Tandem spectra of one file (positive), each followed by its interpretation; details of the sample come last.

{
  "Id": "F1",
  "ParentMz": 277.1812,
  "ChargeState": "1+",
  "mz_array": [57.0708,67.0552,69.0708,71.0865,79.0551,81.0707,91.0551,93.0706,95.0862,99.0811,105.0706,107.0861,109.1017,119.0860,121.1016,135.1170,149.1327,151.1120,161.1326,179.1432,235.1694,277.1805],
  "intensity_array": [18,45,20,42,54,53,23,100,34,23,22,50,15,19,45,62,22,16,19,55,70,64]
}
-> Ion formula C17H25O3+; adduct and structure open. Retention 4.7 min.
Peaks: 57.0708: C4H9+; 67.0552: C5H7+; 69.0708: C5H9+; 71.0865: C5H11+; 79.0551: C6H7+; 81.0707: C6H9+; 91.0551: C7H7+; 93.0706: C7H9+; 95.0862: C7H11+; 99.0811: C6H11O+; 105.0706: C8H9+; 107.0861: C8H11+; 109.1017: C8H13+; 119.0860: C9H11+; 135.1170: C10H15+; 149.1327: C11H17+; 151.1120: C10H15O+; 161.1326: C12H17+; 179.1432: C12H19O+; 235.1694: C15H23O2+; 277.1805: C17H25O3+ (precursor)

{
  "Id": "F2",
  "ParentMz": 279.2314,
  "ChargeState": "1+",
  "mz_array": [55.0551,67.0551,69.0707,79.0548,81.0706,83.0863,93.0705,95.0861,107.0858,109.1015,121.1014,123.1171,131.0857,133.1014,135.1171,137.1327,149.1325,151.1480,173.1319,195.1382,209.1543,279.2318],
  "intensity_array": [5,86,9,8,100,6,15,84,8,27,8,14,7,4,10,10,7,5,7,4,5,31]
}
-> Ion formula C18H31O2+; adduct and structure open. Class: Fatty Acyls. Retention 4.8 min.
Peaks: 55.0551: C4H7+; 67.0551: C5H7+; 69.0707: C5H9+; 79.0548: C6H7+; 81.0706: C6H9+; 83.0863: C6H11+; 93.0705: C7H9+; 95.0861: C7H11+; 107.0858: C8H11+; 109.1015: C8H13+; 123.1171: C9H15+; 131.0857: C10H11+; 135.1171: C10H15+; 137.1327: C10H17+; 149.1325: C11H17+; 151.1480: C11H19+; 195.1382: C12H19O2+; 209.1543: C13H21O2+; 279.2318: C18H31O2+ (precursor)

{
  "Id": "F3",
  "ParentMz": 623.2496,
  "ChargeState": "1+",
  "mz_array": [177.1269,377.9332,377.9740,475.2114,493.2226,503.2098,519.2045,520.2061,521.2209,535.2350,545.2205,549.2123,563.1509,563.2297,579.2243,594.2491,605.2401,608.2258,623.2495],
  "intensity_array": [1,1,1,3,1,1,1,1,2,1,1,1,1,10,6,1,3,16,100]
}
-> Ion C34H39O11+; neutral C34H38O11, RDBE 16; structure open. Retention 4.8 min.
Peaks: 475.2114: C29H31O6+; 493.2226: C29H33O7+; 503.2098: C30H31O7+; 519.2045: C30H31O8+; 521.2209: C30H33O8+; 535.2350: C31H35O8+; 545.2205: C32H33O8+; 549.2123: C31H33O9+; 563.2297: C32H35O9+; 579.2243: C32H35O10+; 605.2401: C34H37O10+; 608.2258: C33H36O11+•; 623.2495: C34H39O11+ (precursor)

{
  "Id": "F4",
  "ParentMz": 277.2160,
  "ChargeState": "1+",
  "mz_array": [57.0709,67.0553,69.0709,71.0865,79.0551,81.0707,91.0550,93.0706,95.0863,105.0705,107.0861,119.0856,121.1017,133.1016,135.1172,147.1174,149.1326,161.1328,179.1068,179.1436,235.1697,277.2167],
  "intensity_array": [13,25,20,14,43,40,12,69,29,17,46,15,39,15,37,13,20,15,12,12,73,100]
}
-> Ion formula C18H29O2+; adduct and structure open. Retention 4.8 min.
Peaks: 57.0709: C4H9+; 67.0553: C5H7+; 69.0709: C5H9+; 71.0865: C5H11+; 79.0551: C6H7+; 81.0707: C6H9+; 91.0550: C7H7+; 93.0706: C7H9+; 95.0863: C7H11+; 105.0705: C8H9+; 107.0861: C8H11+; 119.0856: C9H11+; 135.1172: C10H15+; 147.1174: C11H15+; 149.1326: C11H17+; 161.1328: C12H17+; 179.1068: C11H15O2+; 179.1436: C12H19O+; 235.1697: C15H23O2+; 277.2167: C18H29O2+ (precursor)

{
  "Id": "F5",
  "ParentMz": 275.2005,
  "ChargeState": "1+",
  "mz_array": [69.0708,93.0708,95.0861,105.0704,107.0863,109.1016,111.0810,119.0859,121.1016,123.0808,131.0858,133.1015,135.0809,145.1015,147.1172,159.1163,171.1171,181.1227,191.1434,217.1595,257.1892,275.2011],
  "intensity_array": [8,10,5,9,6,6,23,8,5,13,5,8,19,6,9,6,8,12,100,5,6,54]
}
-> Ion formula C18H27O2+; adduct and structure open. Retention 4.8 min.
Peaks: 69.0708: C5H9+; 93.0708: C7H9+; 95.0861: C7H11+; 105.0704: C8H9+; 107.0863: C8H11+; 109.1016: C8H13+; 111.0810: C7H11O+; 119.0859: C9H11+; 123.0808: C8H11O+; 131.0858: C10H11+; 135.0809: C9H11O+; 145.1015: C11H13+; 147.1172: C11H15+; 171.1171: C13H15+; 181.1227: C11H17O2+; 191.1434: C13H19O+; 217.1595: C15H21O+; 275.2011: C18H27O2+ (precursor)
Ranked candidates for C18H26O2 [M+H]+: CC(=O)C=CC=C(C)C=CC12OC1(C)CCCC2(C)C 0.36; CC(=O)CCC=C(C)C=CC1=C(C)C(=O)CCC1(C)C 0.17; CC(=O)CCC=C(C)C=CC1C(C)=CC(=O)CC1(C)C 0.04; CC(=O)C=CC1(C)C(C)CCC2(C)C(C)=CC(=O)CC21 0.04; something else 0.39

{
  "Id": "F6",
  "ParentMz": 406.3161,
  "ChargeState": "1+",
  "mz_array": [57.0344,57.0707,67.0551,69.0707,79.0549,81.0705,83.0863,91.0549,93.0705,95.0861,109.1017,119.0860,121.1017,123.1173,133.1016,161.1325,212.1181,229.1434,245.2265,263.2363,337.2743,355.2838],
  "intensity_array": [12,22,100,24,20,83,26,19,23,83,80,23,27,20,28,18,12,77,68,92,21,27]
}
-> Likely formula C21H40O6 ([M+NH4]+, ion C21H44NO6+). Retention 4.8 min.
Peaks: 57.0344: C3H5O+; 57.0707: C4H9+; 67.0551: C5H7+; 69.0707: C5H9+; 79.0549: C6H7+; 81.0705: C6H9+; 83.0863: C6H11+; 91.0549: C7H7+; 93.0705: C7H9+; 95.0861: C7H11+; 109.1017: C8H13+; 119.0860: C9H11+; 123.1173: C9H15+; 161.1325: C12H17+; 245.2265: C18H29+

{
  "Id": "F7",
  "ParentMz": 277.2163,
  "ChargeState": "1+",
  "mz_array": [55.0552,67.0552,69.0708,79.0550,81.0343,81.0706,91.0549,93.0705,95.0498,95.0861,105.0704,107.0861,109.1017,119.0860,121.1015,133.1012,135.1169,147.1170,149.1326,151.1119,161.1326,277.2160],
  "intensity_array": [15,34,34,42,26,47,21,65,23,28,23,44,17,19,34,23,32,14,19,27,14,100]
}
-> Ion formula C18H29O2+; adduct and structure open. Retention 4.8 min.
Peaks: 55.0552: C4H7+; 67.0552: C5H7+; 69.0708: C5H9+; 79.0550: C6H7+; 81.0343: C5H5O+; 81.0706: C6H9+; 91.0549: C7H7+; 93.0705: C7H9+; 95.0498: C6H7O+; 95.0861: C7H11+; 105.0704: C8H9+; 107.0861: C8H11+; 109.1017: C8H13+; 119.0860: C9H11+; 135.1169: C10H15+; 147.1170: C11H15+; 149.1326: C11H17+; 151.1119: C10H15O+; 161.1326: C12H17+; 277.2160: C18H29O2+ (precursor)

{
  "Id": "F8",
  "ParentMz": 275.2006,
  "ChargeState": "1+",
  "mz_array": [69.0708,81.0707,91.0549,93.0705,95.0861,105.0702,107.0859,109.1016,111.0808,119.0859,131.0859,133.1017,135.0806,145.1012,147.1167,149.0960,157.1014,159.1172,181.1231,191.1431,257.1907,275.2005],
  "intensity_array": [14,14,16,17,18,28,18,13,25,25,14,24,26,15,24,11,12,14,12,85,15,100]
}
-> Ion formula C18H27O2+; adduct and structure open. Retention 4.8 min.
Peaks: 69.0708: C5H9+; 81.0707: C6H9+; 91.0549: C7H7+; 93.0705: C7H9+; 95.0861: C7H11+; 105.0702: C8H9+; 107.0859: C8H11+; 109.1016: C8H13+; 111.0808: C7H11O+; 119.0859: C9H11+; 131.0859: C10H11+; 135.0806: C9H11O+; 145.1012: C11H13+; 147.1167: C11H15+; 149.0960: C10H13O+; 157.1014: C12H13+; 159.1172: C12H15+; 181.1231: C11H17O2+; 191.1431: C13H19O+; 257.1907: C18H25O+; 275.2005: C18H27O2+ (precursor)

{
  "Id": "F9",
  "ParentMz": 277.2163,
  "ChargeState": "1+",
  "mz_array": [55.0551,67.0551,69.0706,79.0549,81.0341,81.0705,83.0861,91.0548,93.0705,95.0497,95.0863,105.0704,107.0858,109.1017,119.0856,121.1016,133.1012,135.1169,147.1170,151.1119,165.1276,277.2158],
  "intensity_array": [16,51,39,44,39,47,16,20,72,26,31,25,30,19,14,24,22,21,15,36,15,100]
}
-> Ion formula C18H29O2+; adduct and structure open. Retention 4.9 min.
Peaks: 55.0551: C4H7+; 67.0551: C5H7+; 69.0706: C5H9+; 79.0549: C6H7+; 81.0341: C5H5O+; 81.0705: C6H9+; 83.0861: C6H11+; 91.0548: C7H7+; 93.0705: C7H9+; 95.0497: C6H7O+; 95.0863: C7H11+; 105.0704: C8H9+; 107.0858: C8H11+; 109.1017: C8H13+; 119.0856: C9H11+; 135.1169: C10H15+; 147.1170: C11H15+; 151.1119: C10H15O+; 165.1276: C11H17O+; 277.2158: C18H29O2+ (precursor)

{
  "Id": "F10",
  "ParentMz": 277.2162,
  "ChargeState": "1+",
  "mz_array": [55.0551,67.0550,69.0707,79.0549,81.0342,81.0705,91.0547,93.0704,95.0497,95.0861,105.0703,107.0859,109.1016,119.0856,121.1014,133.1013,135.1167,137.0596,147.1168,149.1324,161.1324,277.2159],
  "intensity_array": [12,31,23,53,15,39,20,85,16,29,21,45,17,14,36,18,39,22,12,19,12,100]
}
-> Ion formula C18H29O2+; adduct and structure open. Retention 4.9 min.
Peaks: 55.0551: C4H7+; 67.0550: C5H7+; 69.0707: C5H9+; 79.0549: C6H7+; 81.0342: C5H5O+; 81.0705: C6H9+; 91.0547: C7H7+; 93.0704: C7H9+; 95.0497: C6H7O+; 95.0861: C7H11+; 105.0703: C8H9+; 107.0859: C8H11+; 109.1016: C8H13+; 119.0856: C9H11+; 135.1167: C10H15+; 137.0596: C8H9O2+; 147.1168: C11H15+; 149.1324: C11H17+; 161.1324: C12H17+; 277.2159: C18H29O2+ (precursor)

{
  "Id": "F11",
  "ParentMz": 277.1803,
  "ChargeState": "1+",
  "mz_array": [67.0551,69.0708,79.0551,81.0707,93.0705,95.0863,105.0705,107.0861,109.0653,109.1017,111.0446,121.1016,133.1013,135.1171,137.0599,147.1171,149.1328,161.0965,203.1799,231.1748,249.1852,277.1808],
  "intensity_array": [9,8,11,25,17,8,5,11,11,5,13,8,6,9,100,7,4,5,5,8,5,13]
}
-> Ion formula C17H25O3+; adduct and structure open. Retention 4.9 min.
Peaks: 67.0551: C5H7+; 69.0708: C5H9+; 79.0551: C6H7+; 81.0707: C6H9+; 93.0705: C7H9+; 95.0863: C7H11+; 105.0705: C8H9+; 107.0861: C8H11+; 109.0653: C7H9O+; 109.1017: C8H13+; 111.0446: C6H7O2+; 135.1171: C10H15+; 137.0599: C8H9O2+; 147.1171: C11H15+; 149.1328: C11H17+; 161.0965: C11H13O+; 203.1799: C15H23+; 231.1748: C16H23O+; 249.1852: C16H25O2+; 277.1808: C17H25O3+ (precursor)

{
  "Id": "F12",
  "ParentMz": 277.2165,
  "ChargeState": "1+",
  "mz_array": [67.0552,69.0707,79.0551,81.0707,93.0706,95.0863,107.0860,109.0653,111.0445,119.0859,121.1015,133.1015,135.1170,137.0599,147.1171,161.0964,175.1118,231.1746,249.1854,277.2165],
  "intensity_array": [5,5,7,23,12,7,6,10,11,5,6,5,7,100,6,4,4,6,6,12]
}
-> Ion formula C18H29O2+; adduct and structure open. Class: Fatty Acyls. Retention 4.9 min.
Peaks: 67.0552: C5H7+; 69.0707: C5H9+; 79.0551: C6H7+; 81.0707: C6H9+; 93.0706: C7H9+; 95.0863: C7H11+; 107.0860: C8H11+; 109.0653: C7H9O+; 111.0445: C6H7O2+; 119.0859: C9H11+; 135.1170: C10H15+; 137.0599: C8H9O2+; 147.1171: C11H15+; 161.0964: C11H13O+; 175.1118: C12H15O+; 231.1746: C16H23O+; 249.1854: C16H25O2+; 277.2165: C18H29O2+ (precursor)

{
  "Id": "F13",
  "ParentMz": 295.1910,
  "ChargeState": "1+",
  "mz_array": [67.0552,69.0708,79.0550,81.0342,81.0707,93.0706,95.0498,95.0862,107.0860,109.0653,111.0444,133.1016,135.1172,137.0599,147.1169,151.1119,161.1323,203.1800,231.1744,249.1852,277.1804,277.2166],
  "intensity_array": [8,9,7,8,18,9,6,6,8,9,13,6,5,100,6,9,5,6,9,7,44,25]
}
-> Ion formula C17H27O4+; adduct and structure open. Retention 4.9 min.
Peaks: 67.0552: C5H7+; 69.0708: C5H9+; 79.0550: C6H7+; 81.0342: C5H5O+; 81.0707: C6H9+; 93.0706: C7H9+; 95.0498: C6H7O+; 95.0862: C7H11+; 107.0860: C8H11+; 109.0653: C7H9O+; 111.0444: C6H7O2+; 135.1172: C10H15+; 137.0599: C8H9O2+; 147.1169: C11H15+; 151.1119: C10H15O+; 161.1323: C12H17+; 203.1800: C15H23+; 231.1744: C16H23O+; 249.1852: C16H25O2+; 277.1804: C17H25O3+

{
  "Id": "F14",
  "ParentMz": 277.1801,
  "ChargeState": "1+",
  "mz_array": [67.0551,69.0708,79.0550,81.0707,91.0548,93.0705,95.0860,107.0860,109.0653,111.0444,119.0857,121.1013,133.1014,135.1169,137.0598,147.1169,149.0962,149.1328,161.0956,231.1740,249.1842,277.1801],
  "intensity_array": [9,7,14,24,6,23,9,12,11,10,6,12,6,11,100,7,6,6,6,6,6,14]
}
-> Ion formula C17H25O3+; adduct and structure open. Co-elutes with F13, which gives this ion as a fragment: possibly formed in the source. Retention 5.0 min.
Peaks: 67.0551: C5H7+; 69.0708: C5H9+; 79.0550: C6H7+; 81.0707: C6H9+; 91.0548: C7H7+; 93.0705: C7H9+; 95.0860: C7H11+; 107.0860: C8H11+; 109.0653: C7H9O+; 111.0444: C6H7O2+; 119.0857: C9H11+; 135.1169: C10H15+; 137.0598: C8H9O2+; 147.1169: C11H15+; 149.0962: C10H13O+; 149.1328: C11H17+; 277.1801: C17H25O3+ (precursor)

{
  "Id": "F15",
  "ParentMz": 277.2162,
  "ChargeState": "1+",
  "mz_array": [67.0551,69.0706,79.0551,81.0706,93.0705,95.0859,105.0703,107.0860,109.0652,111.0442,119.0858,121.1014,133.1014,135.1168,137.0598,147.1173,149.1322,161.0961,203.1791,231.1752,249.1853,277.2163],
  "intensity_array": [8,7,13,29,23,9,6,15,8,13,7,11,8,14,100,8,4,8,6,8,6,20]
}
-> Ion formula C18H29O2+; adduct and structure open. Class: Fatty Acyls. Retention 5.0 min.
Peaks: 67.0551: C5H7+; 69.0706: C5H9+; 79.0551: C6H7+; 81.0706: C6H9+; 93.0705: C7H9+; 95.0859: C7H11+; 105.0703: C8H9+; 107.0860: C8H11+; 109.0652: C7H9O+; 111.0442: C6H7O2+; 119.0858: C9H11+; 135.1168: C10H15+; 137.0598: C8H9O2+; 147.1173: C11H15+; 149.1322: C11H17+; 161.0961: C11H13O+; 203.1791: C15H23+; 231.1752: C16H23O+; 249.1853: C16H25O2+; 277.2163: C18H29O2+ (precursor)

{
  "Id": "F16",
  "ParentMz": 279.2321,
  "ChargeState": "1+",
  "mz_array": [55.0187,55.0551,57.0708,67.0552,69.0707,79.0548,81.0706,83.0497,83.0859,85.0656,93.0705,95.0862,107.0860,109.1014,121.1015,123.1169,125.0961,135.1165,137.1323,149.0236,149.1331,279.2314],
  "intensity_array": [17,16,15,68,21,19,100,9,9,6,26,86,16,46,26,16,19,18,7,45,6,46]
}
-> Ion formula C18H31O2+; adduct and structure open. Class: Fatty Acyls. Retention 5.0 min.
Peaks: 55.0187: C3H3O+; 55.0551: C4H7+; 57.0708: C4H9+; 67.0552: C5H7+; 69.0707: C5H9+; 79.0548: C6H7+; 81.0706: C6H9+; 83.0497: C5H7O+; 83.0859: C6H11+; 85.0656: C5H9O+; 93.0705: C7H9+; 95.0862: C7H11+; 107.0860: C8H11+; 109.1014: C8H13+; 123.1169: C9H15+; 125.0961: C8H13O+; 135.1165: C10H15+; 137.1323: C10H17+; 149.1331: C11H17+; 279.2314: C18H31O2+ (precursor)

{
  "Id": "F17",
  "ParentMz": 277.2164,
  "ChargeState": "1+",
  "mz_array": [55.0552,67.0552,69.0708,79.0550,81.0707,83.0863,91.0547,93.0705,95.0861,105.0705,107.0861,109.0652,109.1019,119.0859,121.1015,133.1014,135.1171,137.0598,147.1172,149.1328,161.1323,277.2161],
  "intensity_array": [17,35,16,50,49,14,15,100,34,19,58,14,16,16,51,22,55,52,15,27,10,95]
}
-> Ion formula C18H29O2+; adduct and structure open. Class: Fatty Acyls. Retention 5.0 min.
Peaks: 55.0552: C4H7+; 67.0552: C5H7+; 69.0708: C5H9+; 79.0550: C6H7+; 81.0707: C6H9+; 83.0863: C6H11+; 91.0547: C7H7+; 93.0705: C7H9+; 95.0861: C7H11+; 105.0705: C8H9+; 107.0861: C8H11+; 109.0652: C7H9O+; 109.1019: C8H13+; 119.0859: C9H11+; 135.1171: C10H15+; 137.0598: C8H9O2+; 147.1172: C11H15+; 149.1328: C11H17+; 161.1323: C12H17+; 277.2161: C18H29O2+ (precursor)

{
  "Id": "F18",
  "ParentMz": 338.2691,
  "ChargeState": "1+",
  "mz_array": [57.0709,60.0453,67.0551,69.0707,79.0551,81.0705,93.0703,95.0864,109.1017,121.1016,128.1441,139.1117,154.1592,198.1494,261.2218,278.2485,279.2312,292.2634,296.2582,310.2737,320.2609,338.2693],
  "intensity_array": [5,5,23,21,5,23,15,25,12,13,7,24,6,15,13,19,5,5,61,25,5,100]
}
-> Ion formula C20H36NO3+; adduct and structure open. Retention 5.0 min.
Peaks: 57.0709: C4H9+; 60.0453: C2H6NO+; 67.0551: C5H7+; 69.0707: C5H9+; 79.0551: C6H7+; 81.0705: C6H9+; 93.0703: C7H9+; 95.0864: C7H11+; 109.1017: C8H13+; 128.1441: C8H18N+; 139.1117: C9H15O+; 154.1592: C10H20N+; 198.1494: C11H20NO2+; 261.2218: C18H29O+; 278.2485: C18H32NO+; 292.2634: C19H34NO+; 296.2582: C18H34NO2+; 310.2737: C19H36NO2+; 320.2609: C20H34NO2+; 338.2693: C20H36NO3+ (precursor)

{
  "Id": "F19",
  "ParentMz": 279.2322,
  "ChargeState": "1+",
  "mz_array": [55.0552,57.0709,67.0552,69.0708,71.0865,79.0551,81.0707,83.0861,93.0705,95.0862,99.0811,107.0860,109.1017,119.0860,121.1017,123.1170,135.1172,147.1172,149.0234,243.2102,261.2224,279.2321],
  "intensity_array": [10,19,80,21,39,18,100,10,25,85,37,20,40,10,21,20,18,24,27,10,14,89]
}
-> Ion formula C18H31O2+; adduct and structure open. Class: Fatty Acyls. Retention 5.1 min.
Peaks: 55.0552: C4H7+; 57.0709: C4H9+; 67.0552: C5H7+; 69.0708: C5H9+; 71.0865: C5H11+; 79.0551: C6H7+; 81.0707: C6H9+; 83.0861: C6H11+; 93.0705: C7H9+; 95.0862: C7H11+; 99.0811: C6H11O+; 107.0860: C8H11+; 109.1017: C8H13+; 119.0860: C9H11+; 123.1170: C9H15+; 135.1172: C10H15+; 147.1172: C11H15+; 261.2224: C18H29O+; 279.2321: C18H31O2+ (precursor)

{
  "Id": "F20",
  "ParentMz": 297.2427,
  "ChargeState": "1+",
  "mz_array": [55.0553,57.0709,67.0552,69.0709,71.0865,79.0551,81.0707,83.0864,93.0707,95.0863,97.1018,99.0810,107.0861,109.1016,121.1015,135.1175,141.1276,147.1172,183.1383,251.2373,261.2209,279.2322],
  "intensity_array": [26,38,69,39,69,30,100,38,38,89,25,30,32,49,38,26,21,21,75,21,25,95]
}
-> Ion formula C18H33O3+; adduct and structure open. Retention 5.1 min.
Peaks: 55.0553: C4H7+; 57.0709: C4H9+; 67.0552: C5H7+; 69.0709: C5H9+; 71.0865: C5H11+; 79.0551: C6H7+; 81.0707: C6H9+; 83.0864: C6H11+; 93.0707: C7H9+; 95.0863: C7H11+; 97.1018: C7H13+; 99.0810: C6H11O+; 107.0861: C8H11+; 109.1016: C8H13+; 135.1175: C10H15+; 141.1276: C9H17O+; 147.1172: C11H15+; 183.1383: C11H19O2+; 251.2373: C17H31O+; 261.2209: C18H29O+; 279.2322: C18H31O2+

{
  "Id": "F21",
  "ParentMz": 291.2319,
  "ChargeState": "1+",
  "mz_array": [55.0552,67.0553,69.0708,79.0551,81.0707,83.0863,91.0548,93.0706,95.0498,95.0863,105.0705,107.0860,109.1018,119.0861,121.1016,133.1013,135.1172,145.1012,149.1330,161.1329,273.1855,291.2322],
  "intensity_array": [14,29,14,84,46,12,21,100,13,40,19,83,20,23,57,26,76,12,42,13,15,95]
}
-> Ion formula C19H31O2+; adduct and structure open. Class: Fatty Acyls. Retention 5.1 min.
Peaks: 55.0552: C4H7+; 67.0553: C5H7+; 69.0708: C5H9+; 79.0551: C6H7+; 81.0707: C6H9+; 83.0863: C6H11+; 91.0548: C7H7+; 93.0706: C7H9+; 95.0498: C6H7O+; 95.0863: C7H11+; 105.0705: C8H9+; 107.0860: C8H11+; 109.1018: C8H13+; 119.0861: C9H11+; 135.1172: C10H15+; 145.1012: C11H13+; 149.1330: C11H17+; 161.1329: C12H17+; 291.2322: C19H31O2+ (precursor)

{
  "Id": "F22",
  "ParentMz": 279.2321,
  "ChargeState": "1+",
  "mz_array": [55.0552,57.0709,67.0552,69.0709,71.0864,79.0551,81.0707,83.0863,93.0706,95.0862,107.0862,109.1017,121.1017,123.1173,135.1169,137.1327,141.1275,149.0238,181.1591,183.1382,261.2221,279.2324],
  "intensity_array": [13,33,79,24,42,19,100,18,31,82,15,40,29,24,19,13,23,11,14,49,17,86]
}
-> Ion formula C18H31O2+; adduct and structure open. Class: Fatty Acyls. Co-elutes with F20, which gives this ion as a fragment: possibly formed in the source. Retention 5.1 min.
Peaks: 55.0552: C4H7+; 57.0709: C4H9+; 67.0552: C5H7+; 69.0709: C5H9+; 71.0864: C5H11+; 79.0551: C6H7+; 81.0707: C6H9+; 83.0863: C6H11+; 93.0706: C7H9+; 95.0862: C7H11+; 107.0862: C8H11+; 109.1017: C8H13+; 123.1173: C9H15+; 135.1169: C10H15+; 137.1327: C10H17+; 141.1275: C9H17O+; 181.1591: C12H21O+; 183.1382: C11H19O2+; 261.2221: C18H29O+; 279.2324: C18H31O2+ (precursor)

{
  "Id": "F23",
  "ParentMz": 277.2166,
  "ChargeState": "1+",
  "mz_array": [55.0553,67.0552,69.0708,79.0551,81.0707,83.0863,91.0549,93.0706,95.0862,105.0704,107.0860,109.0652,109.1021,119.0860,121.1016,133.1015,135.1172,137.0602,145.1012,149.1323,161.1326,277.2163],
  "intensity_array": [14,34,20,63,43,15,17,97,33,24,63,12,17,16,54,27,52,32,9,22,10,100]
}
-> Ion formula C18H29O2+; adduct and structure open. Retention 5.1 min.
Peaks: 55.0553: C4H7+; 67.0552: C5H7+; 69.0708: C5H9+; 79.0551: C6H7+; 81.0707: C6H9+; 83.0863: C6H11+; 91.0549: C7H7+; 93.0706: C7H9+; 95.0862: C7H11+; 105.0704: C8H9+; 107.0860: C8H11+; 109.0652: C7H9O+; 109.1021: C8H13+; 119.0860: C9H11+; 135.1172: C10H15+; 137.0602: C8H9O2+; 145.1012: C11H13+; 149.1323: C11H17+; 161.1326: C12H17+; 277.2163: C18H29O2+ (precursor)

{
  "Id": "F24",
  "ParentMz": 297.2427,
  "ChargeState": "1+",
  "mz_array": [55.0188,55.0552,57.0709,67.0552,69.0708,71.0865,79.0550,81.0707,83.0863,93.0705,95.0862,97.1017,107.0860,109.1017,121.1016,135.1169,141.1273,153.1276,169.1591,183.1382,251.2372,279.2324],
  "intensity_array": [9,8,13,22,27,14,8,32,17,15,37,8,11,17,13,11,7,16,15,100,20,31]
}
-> Ion formula C18H33O3+; adduct and structure open. Retention 5.1 min.
Peaks: 55.0188: C3H3O+; 55.0552: C4H7+; 57.0709: C4H9+; 67.0552: C5H7+; 69.0708: C5H9+; 71.0865: C5H11+; 79.0550: C6H7+; 81.0707: C6H9+; 83.0863: C6H11+; 93.0705: C7H9+; 95.0862: C7H11+; 97.1017: C7H13+; 107.0860: C8H11+; 109.1017: C8H13+; 135.1169: C10H15+; 141.1273: C9H17O+; 153.1276: C10H17O+; 169.1591: C11H21O+; 183.1382: C11H19O2+; 251.2372: C17H31O+; 279.2324: C18H31O2+

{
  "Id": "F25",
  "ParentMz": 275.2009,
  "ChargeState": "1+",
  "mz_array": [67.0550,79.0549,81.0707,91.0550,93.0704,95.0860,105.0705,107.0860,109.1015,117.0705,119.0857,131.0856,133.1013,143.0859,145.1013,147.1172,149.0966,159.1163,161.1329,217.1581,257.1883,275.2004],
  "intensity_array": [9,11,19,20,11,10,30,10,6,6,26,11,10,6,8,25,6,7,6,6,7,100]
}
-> Ion formula C18H27O2+; adduct and structure open. Class: Fatty Acyls. Retention 5.2 min.
Peaks: 67.0550: C5H7+; 79.0549: C6H7+; 81.0707: C6H9+; 91.0550: C7H7+; 93.0704: C7H9+; 95.0860: C7H11+; 105.0705: C8H9+; 107.0860: C8H11+; 109.1015: C8H13+; 117.0705: C9H9+; 119.0857: C9H11+; 131.0856: C10H11+; 143.0859: C11H11+; 145.1013: C11H13+; 147.1172: C11H15+; 149.0966: C10H13O+; 161.1329: C12H17+; 275.2004: C18H27O2+ (precursor)

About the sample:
Organism or sample type: Jatropha mahafalensis
Acquired on: Q Exactive
Method: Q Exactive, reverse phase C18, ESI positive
Extract: ethyl acetate (100%)
Material: leaves
Dataset: sdiv ecometabolomics toydataset
Keywords: ecometabolomics
